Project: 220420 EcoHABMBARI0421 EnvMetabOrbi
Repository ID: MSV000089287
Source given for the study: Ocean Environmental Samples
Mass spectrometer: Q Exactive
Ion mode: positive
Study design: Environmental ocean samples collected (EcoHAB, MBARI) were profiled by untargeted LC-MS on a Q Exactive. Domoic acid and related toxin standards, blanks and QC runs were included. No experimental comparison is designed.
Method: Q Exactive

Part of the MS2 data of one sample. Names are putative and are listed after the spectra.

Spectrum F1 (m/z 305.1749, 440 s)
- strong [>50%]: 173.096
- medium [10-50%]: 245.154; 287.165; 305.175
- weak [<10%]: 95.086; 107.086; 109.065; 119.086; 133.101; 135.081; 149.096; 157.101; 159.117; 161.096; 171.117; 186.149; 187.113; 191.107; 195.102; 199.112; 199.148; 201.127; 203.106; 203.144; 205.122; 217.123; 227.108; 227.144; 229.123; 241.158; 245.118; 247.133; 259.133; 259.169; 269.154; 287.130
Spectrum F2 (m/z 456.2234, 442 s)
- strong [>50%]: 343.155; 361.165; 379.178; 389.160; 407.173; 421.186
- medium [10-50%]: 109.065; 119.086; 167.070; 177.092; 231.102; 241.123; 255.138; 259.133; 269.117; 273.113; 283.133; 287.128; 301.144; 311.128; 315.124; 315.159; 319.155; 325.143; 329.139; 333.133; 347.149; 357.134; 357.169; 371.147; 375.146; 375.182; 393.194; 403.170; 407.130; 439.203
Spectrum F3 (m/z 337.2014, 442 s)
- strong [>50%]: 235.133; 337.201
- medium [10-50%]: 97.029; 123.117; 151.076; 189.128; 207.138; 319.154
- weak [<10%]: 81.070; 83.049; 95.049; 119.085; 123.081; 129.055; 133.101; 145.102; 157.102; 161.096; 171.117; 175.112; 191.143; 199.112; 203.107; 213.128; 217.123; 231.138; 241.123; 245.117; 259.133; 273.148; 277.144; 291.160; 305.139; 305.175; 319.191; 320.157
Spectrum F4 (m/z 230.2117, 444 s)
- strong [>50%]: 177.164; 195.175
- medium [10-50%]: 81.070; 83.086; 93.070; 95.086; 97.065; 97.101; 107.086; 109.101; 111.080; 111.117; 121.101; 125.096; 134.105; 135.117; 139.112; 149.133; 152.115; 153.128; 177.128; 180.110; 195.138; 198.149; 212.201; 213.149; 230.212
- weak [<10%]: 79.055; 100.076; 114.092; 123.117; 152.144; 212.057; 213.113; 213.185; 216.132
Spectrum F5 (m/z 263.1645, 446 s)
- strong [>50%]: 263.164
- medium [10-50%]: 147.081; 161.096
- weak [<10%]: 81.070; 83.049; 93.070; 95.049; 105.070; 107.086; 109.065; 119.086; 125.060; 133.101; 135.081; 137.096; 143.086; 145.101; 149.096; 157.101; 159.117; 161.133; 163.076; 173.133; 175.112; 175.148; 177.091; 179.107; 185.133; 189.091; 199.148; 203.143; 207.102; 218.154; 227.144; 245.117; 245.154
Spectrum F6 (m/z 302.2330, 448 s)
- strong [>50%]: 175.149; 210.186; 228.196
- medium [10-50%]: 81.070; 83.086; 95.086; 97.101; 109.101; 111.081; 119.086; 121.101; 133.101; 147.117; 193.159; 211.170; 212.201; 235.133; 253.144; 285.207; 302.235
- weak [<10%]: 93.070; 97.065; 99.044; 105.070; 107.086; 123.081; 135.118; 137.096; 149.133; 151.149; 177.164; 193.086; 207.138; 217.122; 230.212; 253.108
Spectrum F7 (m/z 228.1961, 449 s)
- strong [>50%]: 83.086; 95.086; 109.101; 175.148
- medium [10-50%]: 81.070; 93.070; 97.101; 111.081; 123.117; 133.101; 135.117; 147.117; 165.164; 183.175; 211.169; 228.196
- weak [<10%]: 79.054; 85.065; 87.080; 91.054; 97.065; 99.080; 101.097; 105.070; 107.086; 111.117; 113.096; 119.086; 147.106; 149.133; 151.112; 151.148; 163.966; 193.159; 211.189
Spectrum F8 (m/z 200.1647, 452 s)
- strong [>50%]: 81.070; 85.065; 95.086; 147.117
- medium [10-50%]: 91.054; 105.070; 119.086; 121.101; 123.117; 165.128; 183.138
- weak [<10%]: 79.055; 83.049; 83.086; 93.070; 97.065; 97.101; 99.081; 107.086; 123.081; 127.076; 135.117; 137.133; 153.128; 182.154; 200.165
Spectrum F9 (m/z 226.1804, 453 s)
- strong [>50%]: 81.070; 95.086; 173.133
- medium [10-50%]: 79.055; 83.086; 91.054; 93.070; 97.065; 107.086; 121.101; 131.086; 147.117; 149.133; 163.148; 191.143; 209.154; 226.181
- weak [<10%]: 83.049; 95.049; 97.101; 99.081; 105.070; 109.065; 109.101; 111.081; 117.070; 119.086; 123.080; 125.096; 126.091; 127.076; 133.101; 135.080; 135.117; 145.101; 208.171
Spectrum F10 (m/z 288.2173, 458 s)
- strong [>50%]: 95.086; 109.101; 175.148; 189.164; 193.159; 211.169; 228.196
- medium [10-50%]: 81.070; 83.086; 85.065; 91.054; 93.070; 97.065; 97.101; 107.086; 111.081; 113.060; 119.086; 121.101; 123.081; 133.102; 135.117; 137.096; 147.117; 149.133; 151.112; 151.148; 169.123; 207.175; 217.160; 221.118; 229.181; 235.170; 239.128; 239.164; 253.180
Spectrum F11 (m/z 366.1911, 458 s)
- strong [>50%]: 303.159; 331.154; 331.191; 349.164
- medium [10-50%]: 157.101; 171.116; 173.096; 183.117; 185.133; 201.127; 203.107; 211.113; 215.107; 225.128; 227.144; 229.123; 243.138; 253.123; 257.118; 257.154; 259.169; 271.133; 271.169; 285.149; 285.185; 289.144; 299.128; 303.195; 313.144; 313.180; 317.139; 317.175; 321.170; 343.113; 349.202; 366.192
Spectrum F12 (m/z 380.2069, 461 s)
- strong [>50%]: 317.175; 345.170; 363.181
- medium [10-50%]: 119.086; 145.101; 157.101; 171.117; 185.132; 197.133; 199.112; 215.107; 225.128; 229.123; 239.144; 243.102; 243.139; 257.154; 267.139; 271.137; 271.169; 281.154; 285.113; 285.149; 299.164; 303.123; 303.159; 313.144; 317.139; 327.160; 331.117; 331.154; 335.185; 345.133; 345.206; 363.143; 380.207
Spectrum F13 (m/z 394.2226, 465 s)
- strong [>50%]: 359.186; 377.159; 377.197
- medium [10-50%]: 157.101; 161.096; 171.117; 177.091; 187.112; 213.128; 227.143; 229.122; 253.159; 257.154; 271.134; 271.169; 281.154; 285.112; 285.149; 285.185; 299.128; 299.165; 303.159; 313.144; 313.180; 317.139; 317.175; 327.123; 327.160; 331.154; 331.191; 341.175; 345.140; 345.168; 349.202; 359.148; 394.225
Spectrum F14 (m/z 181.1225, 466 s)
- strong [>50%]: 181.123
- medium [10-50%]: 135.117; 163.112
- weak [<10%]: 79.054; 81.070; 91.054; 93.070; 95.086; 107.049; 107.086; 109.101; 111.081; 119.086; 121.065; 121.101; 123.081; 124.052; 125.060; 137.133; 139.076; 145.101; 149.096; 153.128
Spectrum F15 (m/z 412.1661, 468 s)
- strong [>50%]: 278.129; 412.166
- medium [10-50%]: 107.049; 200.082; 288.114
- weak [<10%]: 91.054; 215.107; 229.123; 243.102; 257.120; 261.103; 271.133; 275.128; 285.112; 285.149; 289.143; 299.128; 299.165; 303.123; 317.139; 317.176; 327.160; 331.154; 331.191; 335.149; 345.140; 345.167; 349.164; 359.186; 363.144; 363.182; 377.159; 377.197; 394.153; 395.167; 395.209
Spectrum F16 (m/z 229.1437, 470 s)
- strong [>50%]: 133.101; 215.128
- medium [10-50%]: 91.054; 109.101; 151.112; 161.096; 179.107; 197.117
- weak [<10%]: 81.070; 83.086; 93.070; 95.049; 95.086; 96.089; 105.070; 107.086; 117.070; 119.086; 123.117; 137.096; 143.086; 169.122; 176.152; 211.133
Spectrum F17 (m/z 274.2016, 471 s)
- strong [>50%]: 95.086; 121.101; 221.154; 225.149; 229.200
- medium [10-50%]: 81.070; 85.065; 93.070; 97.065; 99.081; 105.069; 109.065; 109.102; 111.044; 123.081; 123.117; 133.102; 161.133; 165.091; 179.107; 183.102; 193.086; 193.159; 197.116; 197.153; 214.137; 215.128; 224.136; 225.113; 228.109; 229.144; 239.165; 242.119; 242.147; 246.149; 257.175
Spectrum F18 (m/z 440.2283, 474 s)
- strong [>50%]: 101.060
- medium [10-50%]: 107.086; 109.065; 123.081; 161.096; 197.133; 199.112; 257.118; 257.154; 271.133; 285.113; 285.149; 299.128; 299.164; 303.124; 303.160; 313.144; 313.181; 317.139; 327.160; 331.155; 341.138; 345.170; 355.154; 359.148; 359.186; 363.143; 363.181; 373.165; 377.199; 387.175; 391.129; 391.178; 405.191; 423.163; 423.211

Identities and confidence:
F1 (305.1749): The ion is C18H25O4+.
Peak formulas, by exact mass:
- 305.175 C18H25O4+ precursor
- 287.165 C18H23O3+ loss of H2O
- 259.169 C17H23O2+ loss of CH2O2
- 245.154 C16H21O2+ loss of C2H4O2
- 229.123 C15H17O2+ loss of C3H8O2
- 227.144 C16H19O+ loss of C2H6O3
- 201.127 C14H17O+
- 195.102 C11H15O3+
- 191.107 C12H15O2+
- 187.113 C13H15O+
- 173.096 C12H13O+
- 159.117 C12H15+
- 149.096 C10H13O+
F2 (456.2234): Likely formula C22H30O9 ([M+NH4]+, ion C22H34NO9+).
Peak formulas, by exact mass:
- 421.186 C22H29O8+ loss of H2O + NH3
- 389.160 C21H25O7+ loss of CH9NO2
- 375.182 C21H27O6+ loss of CH7NO3
- 361.165 C20H25O6+ loss of C2H9NO3
- 357.134 C20H21O6+ loss of C2H13NO3
- 347.149 C19H23O6+
- 343.155 C20H23O5+
- 329.139 C19H21O5+
- 319.155 C18H23O5+
- 315.159 C19H23O4+
- 311.128 C19H19O4+
- 259.133 C16H19O3+
- 241.123 C16H17O2+
- 231.102 C14H15O3+
- 177.092 C11H13O2+
- 167.070 C9H11O3+
- 119.086 C9H11+
- 109.065 C7H9O+
F3 (337.2014): The ion is C19H29O5+.
Peak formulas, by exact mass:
- 337.201 C19H29O5+ precursor
- 319.191 C19H27O4+ loss of H2O
- 305.175 C18H25O4+ loss of CH4O
- 291.160 C17H23O4+ loss of C2H6O
- 277.144 C16H21O4+ loss of C3H8O
- 273.148 C17H21O3+ loss of C2H8O2
- 259.133 C16H19O3+ loss of C3H10O2
- 241.123 C16H17O2+ loss of C3H12O3
- 235.133 C14H19O3+
- 231.138 C15H19O2+
- 217.123 C14H17O2+
- 207.138 C13H19O2+
- 203.107 C13H15O2+
- 191.143 C13H19O+
- 189.128 C13H17O+
- 175.112 C12H15O+
- 171.117 C13H15+
- 161.096 C11H13O+
- 157.102 C12H13+
- 151.076 C9H11O2+
- 145.102 C11H13+
- 133.101 C10H13+
- 129.055 C6H9O3+
- 123.117 C9H15+
- 123.081 C8H11O+
- 119.085 C9H11+
- 97.029 C5H5O2+
- 95.049 C6H7O+
- 83.049 C5H7O+
- 81.070 C6H9+
F4 (230.2117): The ion is C13H28NO2+. Likely class: Fatty Acyls.
Peak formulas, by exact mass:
- 230.212 C13H28NO2+ precursor
- 213.185 C13H25O2+ loss of NH3
- 212.201 C13H26NO+ loss of H2O
- 195.175 C13H23O+ loss of H2O + NH3
- 177.164 C13H21+ loss of 2 H2O + NH3
- 153.128 C10H17O+ loss of C3H11NO
- 152.144 C10H18N+ loss of C3H10O2
- 149.133 C11H17+ loss of C2H11NO2
- 135.117 C10H15+ loss of C3H13NO2
- 125.096 C8H13O+
- 123.117 C9H15+
- 121.101 C9H13+
- 114.092 C6H12NO+
- 111.117 C8H15+
- 111.080 C7H11O+
- 109.101 C8H13+
- 107.086 C8H11+
- 100.076 C5H10NO+
- 97.101 C7H13+
- 97.065 C6H9O+
- 95.086 C7H11+
- 93.070 C7H9+
- 83.086 C6H11+
- 81.070 C6H9+
- 79.055 C6H7+
F5 (263.1645): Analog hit: Terrecyclic Acid | C=C1C(=O)CC2C3CCC(C(=O)O)C12CC3(C)C | [M+H]+ | delta +14.0157 | +CH2. That gives C16H22O3 ([M+H]+). The link is tentative.
Peak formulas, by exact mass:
- 263.164 C16H23O3+ precursor
- 245.154 C16H21O2+ loss of H2O
- 227.144 C16H19O+ loss of 2 H2O
- 207.102 C12H15O3+ loss of C4H8
- 203.143 C14H19O+ loss of C2H4O2
- 199.148 C15H19+ loss of CH2O2 + H2O
- 189.091 C12H13O2+ loss of C4H10O
- 185.133 C14H17+ loss of C2H6O3
- 179.107 C11H15O2+ loss of C5H8O
- 177.091 C11H13O2+ loss of C5H10O
- 175.148 C13H19+ loss of C3H4O3
- 175.112 C12H15O+ loss of C4H8O2
- 173.133 C13H17+ loss of C3H6O3
- 161.133 C12H17+
- 161.096 C11H13O+
- 159.117 C12H15+
- 157.101 C12H13+
- 147.081 C10H11O+
- 145.101 C11H13+
- 143.086 C11H11+
- 137.096 C9H13O+
- 133.101 C10H13+
- 119.086 C9H11+
- 109.065 C7H9O+
- 107.086 C8H11+
- 105.070 C8H9+
- 93.070 C7H9+
F6 (302.2330): The ion is C16H32NO4+.
Peak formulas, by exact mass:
- 302.235 C16H32NO4+ precursor
- 285.207 C16H29O4+ loss of NH3
- 230.212 C13H28NO2+ loss of C3H4O2
- 228.196 C13H26NO2+ loss of C3H6O2
- 212.201 C13H26NO+ loss of C3H6O3
- 211.170 C13H23O2+ loss of C3H9NO2
- 210.186 C13H24NO+ loss of C3H8O3
- 207.138 C13H19O2+ loss of C3H13NO2
- 193.159 C13H21O+
- 177.164 C13H21+
- 175.149 C13H19+
- 151.149 C11H19+
- 149.133 C11H17+
- 147.117 C11H15+
- 137.096 C9H13O+
- 135.118 C10H15+
- 133.101 C10H13+
- 123.081 C8H11O+
- 121.101 C9H13+
- 119.086 C9H11+
- 111.081 C7H11O+
- 109.101 C8H13+
- 107.086 C8H11+
- 105.070 C8H9+
- 99.044 C5H7O2+
- 97.101 C7H13+
- 97.065 C6H9O+
- 95.086 C7H11+
- 93.070 C7H9+
- 83.086 C6H11+
- 81.070 C6H9+
F7 (228.1961): The ion is C13H26NO2+. Likely class: Fatty Acyls.
Peak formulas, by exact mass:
- 228.196 C13H26NO2+ precursor
- 211.169 C13H23O2+ loss of NH3
- 193.159 C13H21O+ loss of H2O + NH3
- 183.175 C12H23O+ loss of CH3NO
- 175.148 C13H19+ loss of 2 H2O + NH3
- 165.164 C12H21+ loss of CH5NO2
- 147.117 C11H15+ loss of C2H11NO2
- 135.117 C10H15+ loss of C3H11NO2
- 133.101 C10H13+ loss of C3H13NO2
- 123.117 C9H15+
- 119.086 C9H11+
- 111.081 C7H11O+
- 109.101 C8H13+
- 107.086 C8H11+
- 105.070 C8H9+
- 101.097 C6H13O+
- 99.080 C6H11O+
- 97.101 C7H13+
- 97.065 C6H9O+
- 95.086 C7H11+
- 93.070 C7H9+
- 85.065 C5H9O+
- 83.086 C6H11+
- 81.070 C6H9+
F8 (200.1647): The ion is C11H22NO2+.
Peak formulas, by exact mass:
- 200.165 C11H22NO2+ precursor
- 183.138 C11H19O2+ loss of NH3
- 165.128 C11H17O+ loss of H2O + NH3
- 147.117 C11H15+ loss of 2 H2O + NH3
- 137.133 C10H17+ loss of CH5NO2
- 123.117 C9H15+ loss of C2H7NO2
- 121.101 C9H13+ loss of C2H9NO2
- 119.086 C9H11+ loss of C2H11NO2
- 107.086 C8H11+ loss of C3H11NO2
- 105.070 C8H9+ loss of C3H13NO2
- 99.081 C6H11O+
- 97.065 C6H9O+
- 95.086 C7H11+
- 93.070 C7H9+
- 91.054 C7H7+
- 85.065 C5H9O+
- 83.086 C6H11+
- 81.070 C6H9+
- 79.055 C6H7+
F9 (226.1804): Level 3: related to the [M+H-H2O]+ ion of Brassylic acid, O=C(O)CCCCCCCCCCCC(=O)O, with +HN -O (-0.9840 Da). That gives C13H24NO2+. Probably O replaced by NH (such as acid to amide); the site is not known. The link is tentative.
Peak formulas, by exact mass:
- 226.181 C13H24NO2+ precursor
- 209.154 C13H21O2+ loss of NH3
- 208.171 C13H22NO+ loss of H2O
- 191.143 C13H19O+ loss of H2O + NH3
- 173.133 C13H17+ loss of 2 H2O + NH3
- 163.148 C12H19+ loss of CH5NO2
- 149.133 C11H17+ loss of C2H7NO2
- 147.117 C11H15+ loss of C2H9NO2
- 145.101 C11H13+ loss of C2H11NO2
- 135.117 C10H15+ loss of C3H9NO2
- 131.086 C10H11+ loss of C3H13NO2
- 125.096 C8H13O+
- 121.101 C9H13+
- 119.086 C9H11+
- 117.070 C9H9+
- 111.081 C7H11O+
- 109.101 C8H13+
- 107.086 C8H11+
- 105.070 C8H9+
- 99.081 C6H11O+
- 97.101 C7H13+
- 97.065 C6H9O+
- 95.086 C7H11+
- 93.070 C7H9+
- 91.054 C7H7+
- 83.086 C6H11+
- 83.049 C5H7O+
- 81.070 C6H9+
- 79.055 C6H7+
F10 (288.2173): The ion is C15H30NO4+.
Peak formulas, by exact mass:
- 253.180 C15H25O3+ loss of H2O + NH3
- 239.164 C14H23O3+ loss of CH7NO
- 235.170 C15H23O2+ loss of 2 H2O + NH3
- 229.181 C13H25O3+ loss of C2H5NO
- 228.196 C13H26NO2+ loss of C2H4O2
- 217.160 C15H21O+ loss of H9NO3
- 211.169 C13H23O2+ loss of C2H7NO2
- 207.175 C14H23O+ loss of CH7NO3
- 193.159 C13H21O+ loss of C2H9NO3
- 189.164 C14H21+ loss of CH9NO4
- 175.148 C13H19+
- 169.123 C10H17O2+
- 151.148 C11H19+
- 151.112 C10H15O+
- 149.133 C11H17+
- 147.117 C11H15+
- 137.096 C9H13O+
- 135.117 C10H15+
- 133.102 C10H13+
- 123.081 C8H11O+
- 121.101 C9H13+
- 119.086 C9H11+
- 113.060 C6H9O2+
- 111.081 C7H11O+
- 109.101 C8H13+
- 107.086 C8H11+
- 97.101 C7H13+
- 97.065 C6H9O+
- 95.086 C7H11+
- 93.070 C7H9+
- 91.054 C7H7+
- 85.065 C5H9O+
- 83.086 C6H11+
- 81.070 C6H9+
F11 (366.1911): Likely formula C19H24O6 ([M+NH4]+, ion C19H28NO6+).
Peak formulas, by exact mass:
- 366.192 C19H28NO6+ precursor
- 349.164 C19H25O6+ loss of NH3
- 331.154 C19H23O5+ loss of H2O + NH3
- 321.170 C18H25O5+ loss of CH3NO
- 317.139 C18H21O5+ loss of CH7NO
- 313.144 C19H21O4+ loss of 2 H2O + NH3
- 303.159 C18H23O4+ loss of CH5NO2
- 299.128 C18H19O4+ loss of CH9NO2
- 289.144 C17H21O4+ loss of C2H7NO2
- 285.149 C18H21O3+ loss of CH7NO3
- 271.169 C18H23O2+ loss of CH5NO4
- 271.133 C17H19O3+ loss of C2H9NO3
- 259.169 C17H23O2+
- 257.154 C17H21O2+
- 257.118 C16H17O3+
- 253.123 C17H17O2+
- 243.138 C16H19O2+
- 229.123 C15H17O2+
- 227.144 C16H19O+
- 225.128 C16H17O+
- 215.107 C14H15O2+
- 203.107 C13H15O2+
- 201.127 C14H17O+
- 185.133 C14H17+
- 183.117 C14H15+
- 173.096 C12H13O+
- 171.116 C13H15+
- 157.101 C12H13+
F12 (380.2069): Likely formula C20H26O6 ([M+NH4]+, ion C20H30NO6+).
Peak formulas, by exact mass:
- 380.207 C20H30NO6+ precursor
- 363.181 C20H27O6+ loss of NH3
- 345.170 C20H25O5+ loss of H2O + NH3
- 335.185 C19H27O5+ loss of CH3NO
- 331.154 C19H23O5+ loss of CH7NO
- 327.160 C20H23O4+ loss of 2 H2O + NH3
- 317.175 C19H25O4+ loss of CH5NO2
- 317.139 C18H21O5+ loss of C2H9NO
- 313.144 C19H21O4+ loss of CH9NO2
- 303.159 C18H23O4+ loss of C2H7NO2
- 303.123 C17H19O5+ loss of C3H11NO
- 299.164 C19H23O3+ loss of CH7NO3
- 285.149 C18H21O3+ loss of C2H9NO3
- 285.113 C17H17O4+ loss of C3H13NO2
- 281.154 C19H21O2+ loss of CH9NO4
- 271.169 C18H23O2+
- 267.139 C18H19O2+
- 257.154 C17H21O2+
- 243.139 C16H19O2+
- 239.144 C17H19O+
- 229.123 C15H17O2+
- 215.107 C14H15O2+
- 199.112 C14H15O+
- 197.133 C15H17+
- 185.132 C14H17+
- 171.117 C13H15+
- 157.101 C12H13+
- 145.101 C11H13+
- 119.086 C9H11+
F13 (394.2226): Likely formula C21H28O6 ([M+NH4]+, ion C21H32NO6+).
Peak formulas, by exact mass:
- 394.225 C21H32NO6+ precursor
- 377.197 C21H29O6+ loss of NH3
- 359.186 C21H27O5+ loss of H2O + NH3
- 349.202 C20H29O5+ loss of CH3NO
- 341.175 C21H25O4+ loss of 2 H2O + NH3
- 331.191 C20H27O4+ loss of CH5NO2
- 331.154 C19H23O5+ loss of C2H9NO
- 327.160 C20H23O4+ loss of CH9NO2
- 317.175 C19H25O4+ loss of C2H7NO2
- 317.139 C18H21O5+ loss of C3H11NO
- 313.180 C20H25O3+ loss of CH7NO3
- 313.144 C19H21O4+ loss of C2H11NO2
- 303.159 C18H23O4+ loss of C3H9NO2
- 299.165 C19H23O3+ loss of C2H9NO3
- 299.128 C18H19O4+ loss of C3H13NO2
- 285.185 C19H25O2+
- 285.149 C18H21O3+
- 281.154 C19H21O2+
- 271.169 C18H23O2+
- 257.154 C17H21O2+
- 253.159 C18H21O+
- 229.122 C15H17O2+
- 227.143 C16H19O+
- 213.128 C15H17O+
- 187.112 C13H15O+
- 177.091 C11H13O2+
- 171.117 C13H15+
- 161.096 C11H13O+
- 157.101 C12H13+
F14 (181.1225): Dihydroactinidiolide, C11H16O2, [M+H]+, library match (level 2). SMILES CC1(C)CCCC2(C)OC(=O)C=C12. (Benzofurans).
Peak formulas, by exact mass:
- 181.123 C11H17O2+ precursor
- 163.112 C11H15O+ loss of H2O
- 153.128 C10H17O+ loss of CO
- 145.101 C11H13+ loss of 2 H2O
- 139.076 C8H11O2+ loss of C3H6
- 137.133 C10H17+ loss of CO2
- 135.117 C10H15+ loss of CH2O2
- 125.060 C7H9O2+ loss of C4H8
- 123.081 C8H11O+ loss of C3H6O
- 121.101 C9H13+ loss of C2H4O2
- 121.065 C8H9O+ loss of C3H8O
- 119.086 C9H11+ loss of C2H6O2
- 109.101 C8H13+ loss of C3H4O2
- 107.086 C8H11+ loss of C3H6O2
- 107.049 C7H7O+ loss of C4H10O
- 95.086 C7H11+ loss of C4H6O2
- 93.070 C7H9+ loss of C4H8O2
- 91.054 C7H7+ loss of C4H10O2
- 81.070 C6H9+
- 79.054 C6H7+
F15 (412.1661): Coelenteramide, O=C(Cc1ccc(O)cc1)Nc1ncc(-c2ccc(O)cc2)nc1Cc1ccccc1; C25H21N3O3, [M+H]+. No standard was run. Likely class: Benzene and substituted derivatives.
Peak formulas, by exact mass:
- 412.166 C25H22N3O3+ precursor
- 288.114 C18H14N3O+
- 278.129 C17H16N3O+ from *Nc1ncc(-c2ccc(O)cc2)nc1Cc1ccccc1
- 261.103 C17H13N2O+ from *c1ncc(-c2ccc(O)cc2)nc1Cc1ccccc1
- 200.082 C11H10N3O+
- 107.049 C7H7O+ hydroxybenzyl
- 91.054 C7H7+ benzyl/tropylium
Ranked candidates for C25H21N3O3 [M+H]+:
- Coelenteramide, O=C(Cc1ccc(O)cc1)Nc1ncc(-c2ccc(O)cc2)nc1Cc1ccccc1: 0.99
- something else: 0.01
F16 (229.1437): The ion is C12H21O4+.
Peak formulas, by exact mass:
- 215.128 C11H19O4+ loss of CH2
- 197.117 C11H17O3+ loss of CH4O
- 179.107 C11H15O2+ loss of CH6O2
- 161.096 C11H13O+ loss of CH8O3
- 151.112 C10H15O+ loss of C2H6O3
- 143.086 C11H11+ loss of CH10O4
- 133.101 C10H13+ loss of C2H8O4
- 119.086 C9H11+
- 109.101 C8H13+
- 107.086 C8H11+
- 105.070 C8H9+
- 93.070 C7H9+
- 91.054 C7H7+
- 81.070 C6H9+
F17 (274.2016): Likely formula C14H24O4 ([M+NH4]+, ion C14H28NO4+).
Peak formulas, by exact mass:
- 257.175 C14H25O4+ loss of NH3
- 239.165 C14H23O3+ loss of H2O + NH3
- 229.144 C12H21O4+ loss of C2H7N
- 225.149 C13H21O3+ loss of CH7NO
- 221.154 C14H21O2+ loss of 2 H2O + NH3
- 215.128 C11H19O4+ loss of C3H9N
- 197.153 C12H21O2+ loss of C2H7NO2
- 193.159 C13H21O+ loss of CH7NO3
- 179.107 C11H15O2+ loss of C3H13NO2
- 161.133 C12H17+
- 133.102 C10H13+
- 123.117 C9H15+
- 123.081 C8H11O+
- 121.101 C9H13+
- 111.044 C6H7O2+
- 109.102 C8H13+
- 109.065 C7H9O+
- 105.069 C8H9+
- 99.081 C6H11O+
- 97.065 C6H9O+
- 95.086 C7H11+
- 93.070 C7H9+
- 85.065 C5H9O+
- 81.070 C6H9+
F18 (440.2283): Likely formula C22H30O8 ([M+NH4]+, ion C22H34NO8+).
Peak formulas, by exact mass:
- 405.191 C22H29O7+ loss of H2O + NH3
- 373.165 C21H25O6+ loss of CH9NO2
- 363.181 C20H27O6+ loss of C2H7NO2
- 359.186 C21H27O5+ loss of CH7NO3
- 355.154 C21H23O5+ loss of CH11NO3
- 345.170 C20H25O5+ loss of C2H9NO3
- 341.138 C20H21O5+ loss of C2H13NO3
- 331.155 C19H23O5+
- 327.160 C20H23O4+
- 313.181 C20H25O3+
- 313.144 C19H21O4+
- 303.160 C18H23O4+
- 299.164 C19H23O3+
- 257.154 C17H21O2+
- 199.112 C14H15O+
- 197.133 C15H17+
- 161.096 C11H13O+
- 123.081 C8H11O+
- 109.065 C7H9O+
- 107.086 C8H11+
- 101.060 C5H9O2+
